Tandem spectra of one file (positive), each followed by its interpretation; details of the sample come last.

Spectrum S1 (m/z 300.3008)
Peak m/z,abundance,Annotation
75.0924,199,C3H11N2+
79.0549,48,C6H7+
81.0705,586,C6H9+
84.0813,60,C5H10N+
93.0703,38,C7H9+
95.0860,180,C7H11+
112.1125,205,C7H14N+
129.1388,163,C7H17N2+
137.1325,138,C10H17+
146.1653,181,C7H20N3+
205.1223,29,
229.2275,207,C13H29N2O+ loss of C4H9N
251.1280,32,
264.2518,29,
265.1436,48,
283.1535,30,
283.2737,38,
300.3009,1000,C17H38N3O+ precursor
Annotation: Ion C17H38N3O+, likely [M+H]+ of C17H37N3O; structure open. Estimated probability 0.77. Eluted at 7.0 min.

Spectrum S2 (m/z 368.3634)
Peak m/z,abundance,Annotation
75.0924,90,C3H11N2+
81.0705,459,C6H9+
95.0861,147,C7H11+
112.1124,215,C7H14N+
126.1280,178,C8H16N+
129.1388,90,C7H17N2+
137.1325,89,C10H17+
143.1544,234,C8H19N2+
214.2279,173,C12H28N3+
287.1643,80,
297.2900,209,C18H37N2O+ loss of C4H9N
305.1749,87,
308.1497,81,
315.1589,68,
333.1696,167,
336.1450,148,
351.1805,120,
368.3636,1000,C22H46N3O+ precursor
Annotation: Ion formula C22H46N3O+; adduct and structure open. This ion alone may not settle the call. Estimated probability 0.96. Eluted at 7.5 min.

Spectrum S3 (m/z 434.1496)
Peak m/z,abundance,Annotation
81.0705,197,C6H9+
84.0814,106,C5H10N+
109.0652,131,
121.0889,193,
131.0858,170,C10H11+
148.1120,144,C10H14N+
155.0259,190,
159.0806,358,
160.0885,172,C6H11FN3O+
167.0614,129,
187.0753,146,
195.0572,1000,
223.0521,349,C10H8FN2O3+
231.0338,70,C7H5F2N4O3+
399.1784,95,
416.1371,185,
417.1914,73,
434.1442,426,
Annotation: Formula C17H17F2N9O3 ([M+H]+), rings plus double bonds: 13. No structure assigned. Eluted at 7.7 min.

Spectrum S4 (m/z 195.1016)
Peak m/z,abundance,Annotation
79.0549,51,C6H7+
91.0548,109,C7H7+
107.0859,153,C8H11+ loss of C3H4O3
109.0652,98,C7H9O+ loss of C4H6O2
117.0702,117,C9H9+ loss of C2H6O3
119.0858,150,C9H11+ loss of C2H4O3
121.0651,144,C8H9O+ loss of C3H6O2
135.0806,836,C9H11O+ loss of C2H4O2
137.0598,110,
149.0962,1000,C10H13O+ loss of CH2O2
153.0910,85,C9H13O2+ loss of C2H2O
155.0703,61,
159.0806,84,C11H11O+ loss of 2 H2O
162.0676,79,
163.0755,148,
167.1068,225,C10H15O2+ loss of CO
177.0911,842,C11H13O2+ loss of H2O
195.1017,633,C11H15O3+ precursor
Annotation: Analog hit: Terrecyclic Acid | C=C1C(=O)CC2C3CCC(C(=O)O)C12CC3(C)C | [M+H]+ | delta -54.0470 | -C4H6. 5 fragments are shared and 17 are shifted. Likely C11H14O3, observed as [M+H]+. Treat the relationship as a lead only. Eluted at 7.9 min.

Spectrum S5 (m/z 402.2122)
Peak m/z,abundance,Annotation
75.0447,140,C3H7O2+
109.0651,89,C7H9O+
137.0597,93,C8H9O2+
141.0911,97,C8H13O2+
151.0754,188,C9H11O2+
169.0859,624,C9H13O3+
179.0704,80,C10H11O3+
197.0808,917,C10H13O4+
201.0909,74,C13H13O2+
215.0908,97,
215.1072,115,C14H15O2+
229.1069,1000,C11H17O5+
243.1016,157,
275.1277,950,C16H19O4+
303.1229,201,C17H19O5+ loss of C2H13NO3
321.1332,74,C17H21O6+ loss of C2H11NO2
335.1490,198,C18H23O6+ loss of CH9NO2
353.1595,141,C18H25O7+ loss of CH7NO
Annotation: Ion C19H32NO8+, likely [M+NH4]+ of C19H28O8; structure open. Estimated probability 0.99. Eluted at 9.2 min.

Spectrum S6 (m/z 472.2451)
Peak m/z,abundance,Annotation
79.0549,584,C6H7+
81.0705,590,C6H9+
91.0548,708,C7H7+
93.0705,533,C7H9+
95.0496,321,C6H7O+
95.0861,488,C7H11+
105.0703,538,C8H9+
107.0860,450,C8H11+
117.0701,410,C9H9+
119.0859,628,C9H11+
121.1014,366,C9H13+
129.0552,343,C6H9O3+
131.0857,501,C10H11+
133.1012,415,C10H13+
155.0706,352,C8H11O3+
159.1170,356,C12H15+
161.1327,374,C12H17+
331.2264,1000,
Annotation: Lipid: LPE 18:5 (C23H38NO7P, [M+H]+). Eluted at 9.3 min.

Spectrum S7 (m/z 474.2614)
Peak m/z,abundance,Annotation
79.0549,180,C6H7+
81.0705,243,C6H9+
91.0548,237,C7H7+
93.0704,234,C7H9+
95.0861,190,C7H11+
105.0703,213,C8H9+
107.0859,167,C8H11+
109.1016,119,C8H13+
119.0858,236,C9H11+
121.1015,164,C9H13+
131.0858,104,C10H11+
133.1013,156,C10H13+
145.1012,101,C11H13+
147.1169,109,C11H15+
159.1167,105,C12H15+
161.1324,163,C12H17+
302.2475,132,
333.2425,1000,C21H33O3+
Annotation: Lipid: LPE 18:4 (C23H40NO7P, [M+H]+). Eluted at 9.5 min.

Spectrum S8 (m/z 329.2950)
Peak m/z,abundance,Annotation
79.0549,74,C6H7+
81.0705,64,C6H9+
84.0814,583,C5H10N+
86.0970,98,C5H12N+
91.0548,89,C7H7+
93.0704,360,C7H9+
96.0814,79,C6H10N+
98.0969,290,C6H12N+
107.0860,289,C8H11+
119.0859,72,C9H11+
125.1074,81,C7H13N2+
135.1169,109,C10H15+
152.1436,83,C10H18N+
154.1592,81,C10H20N+
195.1855,80,C12H23N2+
232.2061,199,C16H26N+ loss of C6H11N
311.1641,67,
329.2950,1000,C22H37N2+ precursor
Annotation: Ion formula C22H37N2+; adduct and structure open. Estimated probability 0.93. Eluted at 9.5 min.

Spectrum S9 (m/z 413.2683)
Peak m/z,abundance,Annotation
81.0705,252,C6H9+
95.0497,401,C6H7O+
105.0704,269,C8H9+
107.0860,274,C8H11+
109.0652,275,C7H9O+
119.0858,265,C9H11+
123.0808,689,C8H11O+
145.1013,599,C11H13+
151.0755,900,C9H11O2+
173.0964,437,C12H13O+
173.1327,253,C13H17+
179.1069,365,C11H15O2+
189.1278,293,C13H17O+
191.1432,246,C13H19O+
205.1225,938,C13H17O2+
207.1381,1000,C13H19O2+
209.1541,261,C13H21O2+
381.2441,535,C25H33O3+ loss of CH4O
Annotation: Ion formula C26H37O4+; adduct and structure open. Estimated probability 0.98. Eluted at 9.9 min.

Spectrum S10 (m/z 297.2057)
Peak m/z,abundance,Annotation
81.0705,420,C6H9+
93.0703,210,C7H9+
95.0497,234,C6H7O+
95.0859,394,C7H11+
107.0859,315,C8H11+
109.1017,302,C8H13+
121.1014,345,C9H13+
123.1171,296,C9H15+
133.1012,237,C10H13+
137.1326,229,C10H17+
149.0962,807,C10H13O+
153.0911,291,C9H13O2+
167.1066,280,C10H15O2+
195.1175,222,C15H15+
219.1741,250,C15H23O+ loss of C2H6O3
223.1691,1000,C14H23O2+ loss of C3H6O2
237.1287,228,
279.2309,317,
Annotation: Ion formula C17H29O4+; adduct and structure open. Estimated probability 0.91. Eluted at 10.3 min.

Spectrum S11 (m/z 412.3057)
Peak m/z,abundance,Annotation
79.0549,398,C6H7+
81.0705,585,C6H9+
91.0548,535,C7H7+
93.0704,621,C7H9+
99.0446,505,C5H7O2+
103.0394,429,C4H7O3+
105.0702,381,C8H9+
111.0808,386,C7H11O+
117.0702,620,C9H9+
119.0858,512,C9H11+
123.1170,379,C9H15+
131.0857,391,C10H11+
133.1013,647,C10H13+
139.0754,1000,C8H11O2+
143.0857,369,C11H11+
155.1430,766,C10H19O+
161.0961,825,C11H13O+
185.1536,991,C11H21O2+
Annotation: Ion formula C23H42NO5+; adduct and structure open. Estimated probability 0.97. Eluted at 10.5 min.

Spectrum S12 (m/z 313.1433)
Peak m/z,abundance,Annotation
81.0705,86,C6H9+
83.0861,47,C6H11+
85.1018,53,C6H13+
91.0548,1000,C7H7+
95.0860,104,C7H11+
109.1015,64,C8H13+
143.0855,40,C11H11+
149.0234,468,C8H5O3+
281.1894,49,
Annotation: Ion formula C19H21O4+; adduct and structure open. Estimated probability 1.00. Eluted at 10.5 min.

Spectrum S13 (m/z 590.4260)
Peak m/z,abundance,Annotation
84.0814,209,
85.1017,193,C6H13+
87.0447,159,C4H7O2+
89.0603,1000,
97.0653,420,C6H9O+
121.0650,272,C8H9O+
131.0856,114,C10H11+
133.0860,745,
147.0805,140,C10H11O+
149.0961,132,C10H13O+
165.0910,203,C10H13O2+
177.1125,188,
209.1170,110,C12H17O3+
212.1015,275,
247.2057,253,C17H27O+
291.2318,403,C19H31O2+
572.3321,484,
573.4012,139,C31H57O9+ loss of NH3
Annotation: Ion formula C31H60NO9+; adduct and structure open. Estimated probability 1.00. Eluted at 10.7 min.

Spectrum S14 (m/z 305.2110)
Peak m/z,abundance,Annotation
79.0550,626,C6H7+
81.0704,750,C6H9+
91.0547,832,C7H7+
93.0703,580,C7H9+
95.0860,698,C7H11+
105.0703,708,C8H9+
107.0859,701,C8H11+
109.1015,514,C8H13+
119.0857,599,C9H11+
121.1013,493,C9H13+
131.0859,556,C10H11+
133.1014,626,C10H13+
145.1011,664,C11H13+
157.1012,430,C12H13+
171.1165,469,C13H15+
227.1795,642,C17H23+ loss of C2H6O3
273.1849,1000,
305.2111,761,C19H29O3+ precursor
Annotation: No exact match. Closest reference: Androsterone, CC12CCC3C(CCC4CC(O)CCC43C)C1CCC2=O ([M+H-H2O]+ 273.2213), shifted by +31.9898 (+O2). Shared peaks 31, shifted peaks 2. Ion formula C19H29O3+. Treat the relationship as a lead only. Eluted at 10.7 min.

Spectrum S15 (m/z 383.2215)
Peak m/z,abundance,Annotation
81.0707,98,C6H9+
93.0704,171,C7H9+
95.0497,290,C6H7O+
105.0702,131,C8H9+
109.0653,82,C7H9O+
119.0860,98,C9H11+
121.0650,109,C8H9O+
121.1012,228,C9H13+
145.1012,219,C11H13+
149.0599,1000,C9H9O2+
149.0962,650,C10H13O+
157.1015,96,C12H13+
159.0809,146,C11H11O+
173.0962,185,C12H13O+
186.1569,85,
231.1380,133,C15H19O2+
323.2007,101,C22H27O2+ loss of C2H4O2
383.2190,167,C24H31O4+ precursor
Annotation: Ion formula C24H31O4+; adduct and structure open. Estimated probability 0.94. Eluted at 10.9 min.

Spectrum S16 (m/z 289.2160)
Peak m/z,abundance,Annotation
91.0546,205,C7H7+
93.0704,254,C7H9+
95.0862,226,C7H11+
105.0703,216,C8H9+
119.0858,233,C9H11+
121.1014,286,C9H13+
131.0856,222,C10H11+
133.1013,364,C10H13+
135.1169,217,C10H15+
145.1014,284,C11H13+
147.1170,232,C11H15+
159.1172,266,C12H15+
173.1327,241,C13H17+
215.1794,1000,C16H23+ loss of C3H6O2
229.1948,289,C17H25+ loss of C2H4O2
239.1796,330,C18H23+ loss of CH6O2
257.1898,521,C18H25O+ loss of CH4O
289.2166,822,C19H29O2+ precursor
Annotation: Ion formula C19H29O2+; adduct and structure open. Estimated probability 1.00. Eluted at 11.0 min.

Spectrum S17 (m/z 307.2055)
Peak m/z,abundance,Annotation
81.0705,141,C6H9+
93.0704,324,C7H9+
95.0496,270,C6H7O+
97.0653,261,C6H9O+
105.0703,176,C8H9+
109.0651,158,C7H9O+
119.0858,244,C9H11+
131.0857,163,C10H11+
133.1013,1000,C10H13+
143.0856,172,C11H11+
145.1011,227,C11H13+
157.1012,339,C12H13+
158.1088,145,C12H14+•
159.1168,251,C12H15+
169.1011,189,C13H13+
171.1168,248,C13H15+
173.1324,357,C13H17+
307.2055,134,C22H27O+ precursor
Annotation: Ion formula C22H27O+; adduct and structure open. Estimated probability 0.99. Eluted at 11.1 min.

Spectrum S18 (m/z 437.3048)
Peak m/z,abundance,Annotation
175.0755,115,C11H11O2+
379.2638,42,C26H35O2+ loss of C3H6O
381.2425,1000,C25H33O3+ loss of C4H8
405.2789,85,C28H37O2+ loss of CH4O
437.3052,744,C29H41O3+ precursor
Annotation: Ion formula C29H41O3+; adduct and structure open. Estimated probability 1.00. Eluted at 11.5 min.

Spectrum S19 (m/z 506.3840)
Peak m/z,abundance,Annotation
81.0704,336,C6H9+
83.0861,152,C6H11+
85.1018,506,C6H13+
95.0859,122,C7H11+
97.1016,71,C7H13+
99.1173,47,C7H15+
123.1171,837,C9H15+
127.1118,148,C8H15O+
137.1327,211,C10H17+
141.1274,1000,C9H17O+
149.0232,178,C8H5O3+
155.1427,198,C10H19O+
474.2260,41,
Annotation: Ion formula C30H52NO5+; adduct and structure open. Estimated probability 0.95. Eluted at 11.7 min.

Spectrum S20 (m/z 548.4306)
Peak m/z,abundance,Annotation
81.0705,241,C6H9+
83.0862,300,C6H11+
85.1018,885,C6H13+
95.0860,777,C7H11+
97.1014,146,C7H13+
109.1016,1000,C8H13+
111.1171,140,C8H15+
117.0908,93,C6H13O2+
123.1172,383,C9H15+
149.0235,512,C8H5O3+
165.1638,681,C12H21+
169.1587,182,C11H21O+
173.1535,126,C10H21O2+
179.1796,264,C13H23+
183.1745,647,C12H23O+
197.1903,443,C13H25O+
467.3729,93,C28H51O5+ loss of C5H7N
512.3949,122,
Annotation: Ion formula C33H58NO5+; adduct and structure open. Estimated probability 0.91. Eluted at 12.3 min.

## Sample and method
Source given for the study: environmental samples
MS platform: Q Exactive
Preparation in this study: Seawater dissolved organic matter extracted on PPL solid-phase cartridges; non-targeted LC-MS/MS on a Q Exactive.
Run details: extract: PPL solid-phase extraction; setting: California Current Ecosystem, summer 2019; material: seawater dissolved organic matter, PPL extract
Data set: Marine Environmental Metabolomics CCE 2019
